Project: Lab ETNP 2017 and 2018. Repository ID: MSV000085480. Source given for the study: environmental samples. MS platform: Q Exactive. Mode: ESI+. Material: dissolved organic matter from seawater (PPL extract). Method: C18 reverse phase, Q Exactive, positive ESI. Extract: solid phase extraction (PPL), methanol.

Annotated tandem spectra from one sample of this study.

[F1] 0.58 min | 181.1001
181.1002 19 C6H17N2O2S+ (precursor)
164.0736 77 C6H14NO2S+
163.0896 5 C6H15N2OS+
146.0631 100 C6H12NOS+
145.0791 20 C6H13N2S+
138.0580 5 C4H12NO2S+
120.0475 10 C4H10NOS+
96.9951 12
Result: Ion C6H17N2O2S+, likely [M+H]+ of C6H16N2O2S; structure open.

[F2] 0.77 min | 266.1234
266.1225 79 C10H20NO7+ (precursor)
248.1123 100 C10H18NO6+
234.0972 38 C9H16NO6+
230.1012 36
216.0868 19 C9H14NO5+
212.0917 24 C10H14NO4+
170.0803 24 C8H12NO3+
152.0706 16 C8H10NO2+
146.9619 24
146.0811 17 C6H12NO3+
144.0654 19 C6H10NO3+
128.9508 36
128.0708 13 C6H10NO2+
126.0550 19 C6H8NO2+
Result: Ion C10H20NO7+, likely [M+H]+ of C10H19NO7; structure open.

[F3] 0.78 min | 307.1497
307.1514 100 C12H23N2O7+ (precursor)
290.1249 10
289.1403 34 C12H21N2O6+
278.9276 8
271.1292 16 C12H19N2O5+
253.1195 17
235.1077 18 C12H15N2O3+
212.0926 10 C10H14NO4+
194.0809 20 C10H12NO3+
193.0977 15 C10H13N2O2+
164.9210 8
152.0705 16 C8H10NO2+
135.0443 9 C8H7O2+
134.0604 10 C8H8NO+
Result: Ion C12H23N2O7+, likely [M+H]+ of C12H22N2O7; structure open.

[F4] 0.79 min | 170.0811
170.0811 10 C8H12NO3+ (precursor)
152.0706 12 C8H10NO2+
146.9930 7
128.0705 100 C6H10NO2+
126.0550 9 C6H8NO2+
124.0756 4
111.0440 75 C6H7O2+
110.0601 24 C6H8NO+
100.0756 5 C5H10NO+
98.0601 11 C5H8NO+
86.0601 11 C4H8NO+
84.0445 32 C4H6NO+
83.0492 46 C5H7O+
82.0652 17 C5H8N+
Result: Ion formula C8H12NO3+; adduct and structure open.

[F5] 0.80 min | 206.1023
188.1280 18
188.0917 26 C8H14NO4+
174.1124 21
170.0811 98 C8H12NO3+
132.1018 18 C6H14NO2+
128.0705 100 C6H10NO2+
126.0549 34 C6H8NO2+
118.0863 21 C5H12NO2+
111.0440 59 C6H7O2+
110.0600 18 C6H8NO+
99.0440 17 C5H7O2+
88.0757 17 C4H10NO+
84.0444 26 C4H6NO+
83.0492 25 C5H7O+
Result: Ion C8H16NO5+, likely [M+H]+ of C8H15NO5; structure open.

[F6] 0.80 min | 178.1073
178.1080 44 C7H16NO4+ (precursor)
160.0968 43 C7H14NO3+
146.0811 100 C6H12NO3+
142.0862 10 C7H12NO2+
128.0705 28 C6H10NO2+
118.0862 18 C5H12NO2+
110.0600 16 C6H8NO+
100.0756 17 C5H10NO+
99.0440 9 C5H7O2+
98.0600 24 C5H8NO+
87.0441 9 C4H7O2+
86.0601 17 C4H8NO+
84.0445 49 C4H6NO+
83.0491 13 C5H7O+
Result: Ion C7H16NO4+, likely [M+H]+ of C7H15NO4; structure open.

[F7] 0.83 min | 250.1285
250.1277 100 C10H20NO6+ (precursor)
232.1178 31 C10H18NO5+
226.9218 6
218.1022 21 C9H16NO5+
214.1071 13 C10H16NO4+
208.9543 13
196.0966 12 C10H14NO3+
138.0545 7 C7H8NO2+
130.0862 12 C6H12NO2+
128.0700 6 C6H10NO2+
126.0545 8 C6H8NO2+
100.0756 15 C5H10NO+
88.0757 18 C4H10NO+
84.0445 9 C4H6NO+
Result: Ion C10H20NO6+, likely [M+H]+ of C10H19NO6; structure open.

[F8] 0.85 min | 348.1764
348.1770 100 C14H26N3O7+ (precursor)
331.1501 22 C14H23N2O7+
330.1658 12 C14H24N3O6+
313.1396 7 C14H21N2O6+
290.1237 10 C12H20NO7+
289.1395 11 C12H21N2O6+
235.1073 8 C12H15N2O3+
212.0917 7 C10H14NO4+
194.0808 12
152.0705 7 C8H10NO2+
135.0442 9 C8H7O2+
134.0600 10 C8H8NO+
128.0704 7 C6H10NO2+
110.0600 9 C6H8NO+
Result: Tentative composition C14H26N3O7+.
